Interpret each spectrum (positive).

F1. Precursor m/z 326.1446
85.0287	44	C4H5O2+
87.0441	43	C4H7O2+
90.0550	57	C3H8NO2+
96.0442	40	C5H6NO+
97.0286	37	C5H5O2+
110.0599	56	C6H8NO+
111.0440	37	C6H7O2+
114.0550	53	C5H8NO2+
127.0388	37	C6H7O3+
132.0658	66	C5H10NO3+
146.0810	419	C6H12NO3+
272.1124	40	C12H18NO6+ loss of 3 H2O
276.1073	153	C11H18NO7+ loss of CH6O2
290.1238	134	C12H20NO7+ loss of 2 H2O
294.1183	233	C11H20NO8+ loss of CH4O
301.7844	39
308.1326	445	C12H22NO8+ loss of H2O
326.1432	999	C12H24NO9+ (precursor)
Ion C12H24NO9+, likely [M+H]+ of C12H23NO9; structure open. Likely class: Organooxygen compounds. RT = 0.8 min

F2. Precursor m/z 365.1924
98.0599	92	C5H8NO+
110.0600	75	C6H8NO+
112.0756	93	C6H10NO+
115.0391	83	C5H7O3+
128.0703	63	C6H10NO2+
139.0390	68	C7H7O3+
153.1024	98	C8H13N2O+
158.1180	68	C8H16NO2+
165.0543	66	C9H9O3+
169.0493	122	C8H9O4+
224.0915	58
238.1076	76	C12H16NO4+
316.1361	67
329.1715	79	C15H25N2O6+ loss of 2 H2O
334.1498	443	C14H24NO8+ loss of CH5N
347.1454	68
347.1830	293	C15H27N2O7+ loss of H2O
365.1907	999	C15H29N2O8+ (precursor)
Ion formula probably C15H29N2O8+. RT = 0.9 min

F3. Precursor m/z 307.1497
83.0492	32	C5H7O+
110.0602	55	C6H8NO+
124.0759	31	C7H10NO+
126.0550	39	C6H8NO2+
128.0706	43	C6H10NO2+
134.0601	68	C8H8NO+
135.0440	45	C8H7O2+
152.0710	46	C8H10NO2+
180.0654	38	C9H10NO3+
187.1075	60	C8H15N2O3+
194.0810	51	C10H12NO3+
205.1192	48	C8H17N2O4+
212.0925	35	C10H14NO4+ loss of C2H9NO3
253.1180	48	C12H17N2O4+ loss of 3 H2O
271.1285	146	C12H19N2O5+ loss of 2 H2O
275.1240	70	C11H19N2O6+ loss of CH4O
289.1394	257	C12H21N2O6+ loss of H2O
307.1499	999	C12H23N2O7+ (precursor)
Ion C12H23N2O7+, likely [M+H]+ of C12H22N2O7; structure open. RT = 0.8 min

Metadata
Source given for the study: environmental samples
MS platform: Q Exactive
Method: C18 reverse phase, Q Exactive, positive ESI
Extract: solid phase extraction (PPL), methanol
Material: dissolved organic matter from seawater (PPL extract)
Study: Lab ETNP 2017 and 2018
Tags: DOM, marine metabolomes
Accession: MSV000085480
